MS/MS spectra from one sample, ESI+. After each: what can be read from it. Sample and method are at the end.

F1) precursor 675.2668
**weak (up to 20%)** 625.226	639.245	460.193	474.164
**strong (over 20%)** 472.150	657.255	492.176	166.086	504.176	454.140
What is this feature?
Ion C35H39N4O10+, likely [M+H]+ of C35H38N4O10; structure open. Class: Tetrapyrroles and derivatives. (p = 0.99). Retention 5.7 min.
Peaks:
  166.086 C9H12NO2+
  454.140 C26H20N3O5+
  472.150 C26H22N3O6+
  492.176 C26H26N3O7+
  504.176 C27H26N3O7+
  639.245 C35H35N4O8+
  657.255 C35H37N4O9+

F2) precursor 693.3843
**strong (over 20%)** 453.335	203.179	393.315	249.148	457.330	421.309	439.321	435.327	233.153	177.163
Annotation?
Ion C37H57O12+, likely [M+H]+ of C37H56O12; structure open. (p = 0.94). Retention 5.9 min.
Peaks:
  177.163 C13H21+
  203.179 C15H23+
  233.153 C15H21O2+
  249.148 C15H21O3+
  393.315 C28H41O+
  421.309 C29H41O2+
  435.327 C30H43O2+
  439.321 C29H43O3+
  453.335 C30H45O3+
  457.330 C29H45O4+

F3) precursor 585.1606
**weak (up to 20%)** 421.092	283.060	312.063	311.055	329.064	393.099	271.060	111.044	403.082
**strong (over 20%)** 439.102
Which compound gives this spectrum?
Best formula C29H28O13 as [M+H]+; not identified further. Retention 5.5 min.
Peaks:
  283.060 C16H11O5+
  311.055 C17H11O6+
  312.063 C17H12O6+•
  421.092 C23H17O8+
  439.102 C23H19O9+

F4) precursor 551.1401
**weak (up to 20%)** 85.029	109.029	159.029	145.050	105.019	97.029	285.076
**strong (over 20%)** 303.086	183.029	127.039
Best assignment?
Ion C25H27O14+, likely [M+H]+ of C25H26O14; structure open. Class: Flavonoids. (p = 0.99). Retention 5.6 min.
Peaks:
  85.029 C4H5O2+
  97.029 C5H5O2+
  105.019 C3H5O4+
  109.029 C6H5O2+
  127.039 C6H7O3+
  145.050 C6H9O4+
  159.029 C6H7O5+
  183.029 C8H7O5+
  285.076 C16H13O5+
  303.086 C16H15O6+

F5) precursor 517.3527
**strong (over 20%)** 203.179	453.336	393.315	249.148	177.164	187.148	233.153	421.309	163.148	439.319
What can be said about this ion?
Ion C31H49O6+, likely [M+H]+ of C31H48O6; structure open. (p = 0.95). Retention 5.9 min.
Peaks:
  163.148 C12H19+
  177.164 C13H21+
  187.148 C14H19+
  203.179 C15H23+
  233.153 C15H21O2+
  249.148 C15H21O3+
  393.315 C28H41O+
  421.309 C29H41O2+
  453.336 C30H45O3+

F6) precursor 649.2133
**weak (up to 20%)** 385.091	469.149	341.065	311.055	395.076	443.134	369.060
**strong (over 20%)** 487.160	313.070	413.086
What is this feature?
Ion C31H37O15+, likely [M+H]+ of C31H36O15; structure open. (p = 0.81). Retention 5.6 min.
Peaks:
  311.055 C17H11O6+
  313.070 C17H13O6+
  341.065 C18H13O7+
  385.091 C20H17O8+
  395.076 C21H15O8+
  413.086 C21H17O9+
  443.134 C23H23O9+
  469.149 C25H25O9+
  487.160 C25H27O10+

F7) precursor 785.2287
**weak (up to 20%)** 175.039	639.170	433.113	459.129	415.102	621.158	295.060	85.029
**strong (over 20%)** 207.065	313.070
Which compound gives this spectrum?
Ion C38H41O18+, likely [M+H]+ of C38H40O18; structure open. (p = 1.00). Retention 5.4 min.
Peaks:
  175.039 C10H7O3+
  207.065 C11H11O4+
  313.070 C17H13O6+
  433.113 C21H21O10+
  459.129 C23H23O10+
  639.170 C32H31O14+

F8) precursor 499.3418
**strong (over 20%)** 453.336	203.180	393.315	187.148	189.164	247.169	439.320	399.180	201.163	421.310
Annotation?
Composition C31H47O5+; not identified further. Class: Prenol lipids. (p = 1.00). Retention 5.9 min.
Peaks:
  187.148 C14H19+
  189.164 C14H21+
  201.163 C15H21+
  203.180 C15H23+
  247.169 C16H23O2+
  393.315 C28H41O+
  421.310 C29H41O2+
  439.320 C29H43O3+
  453.336 C30H45O3+

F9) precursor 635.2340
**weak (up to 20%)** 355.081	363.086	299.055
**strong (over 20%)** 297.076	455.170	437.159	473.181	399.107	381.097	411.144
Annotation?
Ion C31H39O14+, likely [M+H]+ of C31H38O14; structure open. (p = 0.91). Retention 5.6 min.
Peaks:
  297.076 C17H13O5+
  299.055 C16H11O6+
  355.081 C19H15O7+
  381.097 C21H17O7+
  399.107 C21H19O8+
  411.144 C23H23O7+
  437.159 C25H25O7+
  455.170 C25H27O8+
  473.181 C25H29O9+

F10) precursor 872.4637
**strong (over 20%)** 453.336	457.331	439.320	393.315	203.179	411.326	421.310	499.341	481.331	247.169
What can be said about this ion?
Ion C43H70NO17+, likely [M+NH4]+ of C43H66O17; structure open. (p = 0.99). Retention 5.9 min.
Peaks:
  203.179 C15H23+
  247.169 C16H23O2+
  393.315 C28H41O+
  411.326 C28H43O2+
  421.310 C29H41O2+
  439.320 C29H43O3+
  453.336 C30H45O3+
  457.331 C29H45O4+
  481.331 C31H45O4+
  499.341 C31H47O5+

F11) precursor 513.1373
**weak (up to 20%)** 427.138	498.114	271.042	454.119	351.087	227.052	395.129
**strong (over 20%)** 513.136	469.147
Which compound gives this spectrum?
Ion C24H26NaO11+, likely [M+Na]+ of C24H26O11; structure open. (p = 0.94). Retention 5.8 min.
Peaks:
  227.052 C8H12NaO6+
  271.042 C9H12NaO8+
  351.087 C20H15O6+
  469.147 C23H26NaO9+
  498.114 C23H23NaO11+•
  513.136 precursor

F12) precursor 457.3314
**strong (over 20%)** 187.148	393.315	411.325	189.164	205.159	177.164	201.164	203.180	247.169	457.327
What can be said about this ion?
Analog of Maslinic acid (CC1(C)CCC2(C(=O)O)CCC3(C)C(=CCC4C5(C)CC(O)C(O)C(C)(C)C5CCC43C)C2C1); mass difference -16.0313, -CH4. (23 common, 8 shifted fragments) Likely C29H44O4, observed as [M+H]+. The link is tentative. Possibly an in-source product of F10. Retention 5.9 min.
Peaks:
  177.164 C13H21+
  187.148 C14H19+
  189.164 C14H21+
  201.164 C15H21+
  203.180 C15H23+
  205.159 C14H21O+
  393.315 C28H41O+
  411.325 C28H43O2+
  457.327 precursor

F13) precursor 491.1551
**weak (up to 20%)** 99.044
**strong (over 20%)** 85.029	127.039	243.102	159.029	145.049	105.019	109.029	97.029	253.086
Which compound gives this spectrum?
Composition C24H27O11+; not identified further. (p = 1.00). Retention 5.8 min.
Peaks:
  85.029 C4H5O2+
  97.029 C5H5O2+
  99.044 C5H7O2+
  105.019 C3H5O4+
  109.029 C6H5O2+
  127.039 C6H7O3+
  145.049 C6H9O4+
  159.029 C6H7O5+
  243.102 C15H15O3+
  253.086 C16H13O3+

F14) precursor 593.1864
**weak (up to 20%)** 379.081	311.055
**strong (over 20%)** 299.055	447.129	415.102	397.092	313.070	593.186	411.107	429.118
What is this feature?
Ion C28H33O14+, likely [M+H]+ of C28H32O14; structure open. (p = 0.99). Retention 5.2 min.
Peaks:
  299.055 C16H11O6+
  311.055 C17H11O6+
  313.070 C17H13O6+
  397.092 C21H17O8+
  411.107 C22H19O8+
  415.102 C21H19O9+
  429.118 C22H21O9+
  447.129 C22H23O10+
  593.186 precursor

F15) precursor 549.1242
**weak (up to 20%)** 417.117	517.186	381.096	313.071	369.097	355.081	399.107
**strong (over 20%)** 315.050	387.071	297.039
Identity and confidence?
Ion C25H25O14+, likely [M+H]+ of C25H24O14; structure open. (p = 0.73). Retention 5.1 min.
Peaks:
  297.039 C16H9O6+
  315.050 C16H11O7+
  387.071 C19H15O9+
  417.117 C21H21O9+

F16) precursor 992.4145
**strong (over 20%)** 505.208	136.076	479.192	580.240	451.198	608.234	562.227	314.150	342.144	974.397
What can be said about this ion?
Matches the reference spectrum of Legumenin. Formula C50H57N9O13, ion [M+H]+, structure CC(C)C1NC(=O)C2NC(=O)C(Cc3ccc(O)cc3)NC(=O)C3CCCN3C(=O)C3CC(Oc4ccc(cc4)CC(NC1=O)C(=O)NC(C(C)O)C(=O)NC(C(=O)O)Cc1cn2c2ccccc12)C(=O)N3. Retention 5.3 min.
Peaks:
  136.076 C8H10NO+ tyrosine immonium
  314.150 C17H20N3O3+

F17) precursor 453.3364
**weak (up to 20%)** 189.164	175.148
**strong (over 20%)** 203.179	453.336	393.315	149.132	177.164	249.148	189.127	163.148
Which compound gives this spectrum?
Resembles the [M+H-H2O]+ spectrum of methyl betulonate (C=C(C)C1CCC2(C(=O)OC)CCC3(C)C(CCC4C5(C)CCC(=O)C(C)(C)C5CCC43C)C12, m/z 451.3571); the precursor differs by +O -CH2. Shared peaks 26, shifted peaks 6. That gives C30H45O3+. The link is tentative. Retention 5.9 min.
Peaks:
  149.132 C11H17+
  163.148 C12H19+
  175.148 C13H19+
  177.164 C13H21+
  189.127 C13H17O+
  189.164 C14H21+
  203.179 C15H23+
  249.148 C15H21O3+
  393.315 C28H41O+
  453.336 precursor

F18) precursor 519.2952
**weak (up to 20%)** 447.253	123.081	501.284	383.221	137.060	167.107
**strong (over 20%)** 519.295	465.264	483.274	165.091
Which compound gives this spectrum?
Composition C29H43O8+; not identified further. (p = 1.00). Retention 5.3 min.
Peaks:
  123.081 C8H11O+
  137.060 C8H9O2+
  165.091 C10H13O2+
  167.107 C10H15O2+
  383.221 C24H31O4+
  447.253 C29H35O4+
  465.264 C29H37O5+
  483.274 C29H39O6+
  501.284 C29H41O7+
  519.295 precursor

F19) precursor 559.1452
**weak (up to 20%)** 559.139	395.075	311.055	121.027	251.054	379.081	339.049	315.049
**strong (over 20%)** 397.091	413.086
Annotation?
Best ion formula, uncertain: C27H27O13+. (p = 0.88). Retention 5.3 min.
Peaks:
  395.075 C21H15O8+
  397.091 C21H17O8+
  413.086 C21H17O9+
  559.139 precursor

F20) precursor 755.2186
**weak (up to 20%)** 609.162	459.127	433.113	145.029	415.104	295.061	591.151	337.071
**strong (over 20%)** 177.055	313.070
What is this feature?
Ion C37H39O17+, likely [M+H]+ of C37H38O17; structure open. Class: Flavonoids. (p = 0.99). Retention 5.5 min.
Peaks:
  145.029 C9H5O2+
  177.055 C10H9O3+
  313.070 C17H13O6+
  433.113 C21H21O10+
  459.127 C23H23O10+
  609.162 C31H29O13+
Chance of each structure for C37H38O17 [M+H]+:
  COc1cc(C=CC(=O)OCC2OC(c3c(O)cc4oc(-c5ccc(O)cc5)cc(=O)c4c3O)C(OC3OC(C)C(O)C(O)C3O)C(O)C2O)ccc1O (in silico), p=9%
  COc1cc(C=CC(=O)OCC2OC(c3c(O)cc(O)c4c(=O)cc(-c5ccc(O)cc5)oc34)C(OC3OC(C)C(O)C(O)C3O)C(O)C2O)ccc1O (in silico), p=6%
  something else, p=85%

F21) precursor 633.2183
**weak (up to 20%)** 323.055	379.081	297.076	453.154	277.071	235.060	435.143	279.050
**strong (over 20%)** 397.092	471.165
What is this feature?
Ion C31H37O14+, likely [M+H]+ of C31H36O14; structure open. (p = 0.86). Retention 6.0 min.
Peaks:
  277.071 C14H13O6+
  297.076 C17H13O5+
  323.055 C18H11O6+
  379.081 C21H15O7+
  397.092 C21H17O8+
  453.154 C25H25O8+
  471.165 C25H27O9+

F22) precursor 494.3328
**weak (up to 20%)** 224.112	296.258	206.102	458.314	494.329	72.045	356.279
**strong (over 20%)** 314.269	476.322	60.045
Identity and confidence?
Ion C24H48NO9+, likely [M+H]+ of C24H47NO9; structure open. (p = 0.74). Retention 6.0 min.
Peaks:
  60.045 C2H6NO+
  206.102 C8H16NO5+
  224.112 C8H18NO6+
  296.258 C18H34NO2+
  314.269 C18H36NO3+
  476.322 C24H46NO8+
  494.329 precursor

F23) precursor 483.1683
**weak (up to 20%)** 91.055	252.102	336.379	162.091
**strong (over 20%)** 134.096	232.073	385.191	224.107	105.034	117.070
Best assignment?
Ion C25H28N2O6P+, likely [M+H]+ of C25H27N2O6P; structure open. Class: Carboxylic acids and derivatives. (p = 0.96). Retention 6.1 min.
Peaks:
  91.055 C7H7+
  105.034 C7H5O+
  117.070 C9H9+
  134.096 C9H12N+
  224.107 C15H14NO+
  232.073 C9H15NO4P+
  385.191 C25H25N2O2+
Chance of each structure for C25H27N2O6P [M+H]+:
  O=C(NC(Cc1ccccc1)C(=O)NC(COP(=O)(O)O)Cc1ccccc1)c1ccccc1 (in silico), p=23%
  something else, p=77%

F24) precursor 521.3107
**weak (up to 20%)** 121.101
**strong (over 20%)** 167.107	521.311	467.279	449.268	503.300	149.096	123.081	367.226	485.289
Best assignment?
Composition C29H45O8+; not identified further. (p = 0.95). Retention 5.3 min.
Peaks:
  121.101 C9H13+
  123.081 C8H11O+
  149.096 C10H13O+
  167.107 C10H15O2+
  449.268 C29H37O4+
  467.279 C29H39O5+
  485.289 C29H41O6+
  503.300 C29H43O7+
  521.311 precursor

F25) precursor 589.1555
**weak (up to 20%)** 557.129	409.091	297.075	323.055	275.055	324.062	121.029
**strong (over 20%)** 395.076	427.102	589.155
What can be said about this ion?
Best ion formula, uncertain: C28H29O14+. (p = 0.51). Retention 5.7 min.
Peaks:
  121.029 C7H5O2+
  275.055 C14H11O6+
  297.075 C17H13O5+
  323.055 C18H11O6+
  395.076 C21H15O8+
  409.091 C22H17O8+
  427.102 C22H19O9+
  557.129 C27H25O13+
  589.155 precursor

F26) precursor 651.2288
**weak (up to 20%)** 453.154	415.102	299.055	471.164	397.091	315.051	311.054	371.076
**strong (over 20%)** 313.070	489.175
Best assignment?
Ion C31H39O15+, likely [M+H]+ of C31H38O15; structure open. Class: Flavonoids. (p = 0.95). Retention 5.4 min.
Peaks:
  299.055 C16H11O6+
  313.070 C17H13O6+
  315.051 C16H11O7+
  397.091 C21H17O8+
  415.102 C21H19O9+
  453.154 C25H25O8+
  471.164 C25H27O9+
  489.175 C25H29O10+

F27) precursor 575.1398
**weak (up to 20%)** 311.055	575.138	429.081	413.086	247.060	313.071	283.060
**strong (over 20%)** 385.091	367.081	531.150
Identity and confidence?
Best ion formula, uncertain: C27H27O14+. (p = 0.84). Retention 5.5 min.
Peaks:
  247.060 C13H11O5+
  311.055 C17H11O6+
  313.071 C17H13O6+
  367.081 C20H15O7+
  385.091 C20H17O8+
  413.086 C21H17O9+
  429.081 C21H17O10+
  531.150 C26H27O12+
  575.138 precursor

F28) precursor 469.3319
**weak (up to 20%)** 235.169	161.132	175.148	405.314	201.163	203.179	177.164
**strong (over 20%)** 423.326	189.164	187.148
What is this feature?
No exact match. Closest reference: Hederagenin, CC1(C)CCC2(C(=O)O)CCC3(C)C(=CCC4C5(C)CCC(O)C(C)(CO)C5CCC43C)C2C1 ([M+H]+ 473.3625), shifted by -4.0313 (-H4). 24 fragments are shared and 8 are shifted. Formula C30H44O4, [M+H]+. The formula is firmer than the structure. Retention 5.9 min.
Peaks:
  161.132 C12H17+
  175.148 C13H19+
  177.164 C13H21+
  187.148 C14H19+
  189.164 C14H21+
  203.179 C15H23+
  405.314 C29H41O+
  423.326 C29H43O2+

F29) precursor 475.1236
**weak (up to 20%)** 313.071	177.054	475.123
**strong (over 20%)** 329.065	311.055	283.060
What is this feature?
Composition C23H23O11+; not identified further. (p = 0.96). Retention 5.3 min.
Peaks:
  283.060 C16H11O5+
  311.055 C17H11O6+
  313.071 C17H13O6+
  329.065 C17H13O7+
  475.123 precursor

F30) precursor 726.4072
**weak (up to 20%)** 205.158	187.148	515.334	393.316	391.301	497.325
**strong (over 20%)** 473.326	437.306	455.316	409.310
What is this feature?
Ion C37H60NO13+, likely [M+NH4]+ of C37H56O13; structure open. (p = 0.96). Retention 5.7 min.
Peaks:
  187.148 C14H19+
  205.158 C14H21O+
  391.301 C28H39O+
  393.316 C28H41O+
  409.310 C28H41O2+
  437.306 C29H41O3+
  455.316 C29H43O4+
  473.326 C29H45O5+
  497.325 C31H45O5+

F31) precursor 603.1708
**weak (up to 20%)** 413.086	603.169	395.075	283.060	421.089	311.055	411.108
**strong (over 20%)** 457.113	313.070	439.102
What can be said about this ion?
Level 3: related to the [M+H]+ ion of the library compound, CC1OC(c2c(O)cc3oc(-c4ccc(O)cc4)cc(=O)c3c2O)C(OC2OC(C)C(O)C(O)C2O)C(O)C1=O, with +C2H2O (+42.0106 Da). 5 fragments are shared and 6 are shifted. That gives C29H30O14 ([M+H]+). The link is tentative. Retention 5.4 min.
Peaks:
  283.060 C16H11O5+
  311.055 C17H11O6+
  313.070 C17H13O6+
  395.075 C21H15O8+
  411.108 C22H19O8+
  413.086 C21H17O9+
  439.102 C23H19O9+
  457.113 C23H21O10+
  603.169 precursor

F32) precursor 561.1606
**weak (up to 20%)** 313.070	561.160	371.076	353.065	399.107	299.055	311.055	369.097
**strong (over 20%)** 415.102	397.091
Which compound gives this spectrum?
Level 2: C27H28O13 | [M+H]+ | CC1OC(c2c(O)cc3oc(-c4ccc(O)cc4)cc(=O)c3c2O)C(OC2OC(C)C(O)C(O)C2O)C(O)C1=O Regioisomers cannot be ruled out by MS2. (Flavonoids). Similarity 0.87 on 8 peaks. Retention 5.4 min.
Peaks:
  299.055 C16H11O6+
  311.055 C17H11O6+
  313.070 C17H13O6+
  353.065 C19H13O7+
  369.097 C20H17O7+
  371.076 C19H15O8+
  397.091 C21H17O8+
  415.102 C21H19O9+
  561.160 precursor

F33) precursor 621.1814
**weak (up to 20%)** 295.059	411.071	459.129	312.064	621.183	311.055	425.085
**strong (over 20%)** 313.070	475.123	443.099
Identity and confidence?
Ion C29H33O15+, likely [M+H]+ of C29H32O15; structure open. (p = 0.79). Retention 6.0 min.
Peaks:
  295.059 C17H11O5+
  311.055 C17H11O6+
  313.070 C17H13O6+
  411.071 C21H15O9+
  425.085 C22H17O9+
  443.099 C22H19O10+
  459.129 C23H23O10+
  475.123 C23H23O11+
  621.183 precursor
Chance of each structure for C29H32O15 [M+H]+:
  Vitexin 2''-O-rhamnoside 6''-acetate, CC(=O)OCC1OC(c2c(O)cc(O)c3c(=O)cc(-c4ccc(O)cc4)oc23)C(OC2OC(C)C(O)C(O)C2O)C(O)C1O, p=34%
  CC(=O)OCC1OC(c2c(O)cc(O)c3c(=O)cc(-c4ccc(O)cc4)oc23)C(O)C(O)C1OC1OC(C)C(O)C(O)C1O, p=7%
  something else, p=59%

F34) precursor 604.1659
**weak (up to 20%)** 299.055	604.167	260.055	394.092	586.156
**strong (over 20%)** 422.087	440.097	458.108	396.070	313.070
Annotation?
Formula only (level 4): ion C28H30NO14+; adduct uncertain. Retention 5.4 min.
Peaks:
  260.055 C13H10NO5+
  299.055 C16H11O6+
  313.070 C17H13O6+
  394.092 C21H16NO7+
  422.087 C22H16NO8+
  440.097 C22H18NO9+
  458.108 C22H20NO10+
  586.156 C28H28NO13+
  604.167 precursor

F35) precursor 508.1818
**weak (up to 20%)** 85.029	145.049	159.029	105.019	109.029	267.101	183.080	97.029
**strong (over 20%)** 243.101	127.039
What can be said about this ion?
Ion C24H30NO11+, likely [M+NH4]+ of C24H26O11; structure open. (p = 0.97). Retention 5.5 min.
Peaks:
  85.029 C4H5O2+
  97.029 C5H5O2+
  105.019 C3H5O4+
  109.029 C6H5O2+
  127.039 C6H7O3+
  145.049 C6H9O4+
  159.029 C6H7O5+
  183.080 C13H11O+
  243.101 C15H15O3+
  267.101 C17H15O3+

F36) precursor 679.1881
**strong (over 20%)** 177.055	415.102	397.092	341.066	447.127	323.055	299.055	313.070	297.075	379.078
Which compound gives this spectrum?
Ion C31H35O17+, likely [M+H]+ of C31H34O17; structure open. Class: Flavonoids. (p = 0.88). Retention 5.8 min.
Peaks:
  177.055 C10H9O3+
  297.075 C17H13O5+
  299.055 C16H11O6+
  313.070 C17H13O6+
  323.055 C18H11O6+
  341.066 C18H13O7+
  397.092 C21H17O8+
  415.102 C21H19O9+
  447.127 C22H23O10+

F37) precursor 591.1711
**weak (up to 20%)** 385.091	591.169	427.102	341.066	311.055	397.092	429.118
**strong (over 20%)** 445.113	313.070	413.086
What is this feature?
Ion C28H31O14+, likely [M+H]+ of C28H30O14; structure open. (p = 0.97). Retention 5.5 min.
Peaks:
  311.055 C17H11O6+
  313.070 C17H13O6+
  341.066 C18H13O7+
  385.091 C20H17O8+
  397.092 C21H17O8+
  413.086 C21H17O9+
  427.102 C22H19O9+
  445.113 C22H21O10+
  591.169 precursor

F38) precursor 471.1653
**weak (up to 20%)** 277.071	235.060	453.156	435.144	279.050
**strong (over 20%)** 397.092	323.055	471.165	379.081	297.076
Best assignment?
Best ion formula, uncertain: C25H27O9+. (p = 0.81). Retention 6.0 min.
Peaks:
  235.060 C12H11O5+
  277.071 C14H13O6+
  279.050 C13H11O7+
  297.076 C17H13O5+
  323.055 C18H11O6+
  397.092 C21H17O8+
  435.144 C25H23O7+
  453.156 C25H25O8+
  471.165 precursor

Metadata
Species: Ctenodon viscidulus
Acquired on: Orbitrap Fusion
Setting: botanical garden, adult live plants
Dataset: UM Matthaei botanical garden & Herbarium
Keywords: Plant peptides
MassIVE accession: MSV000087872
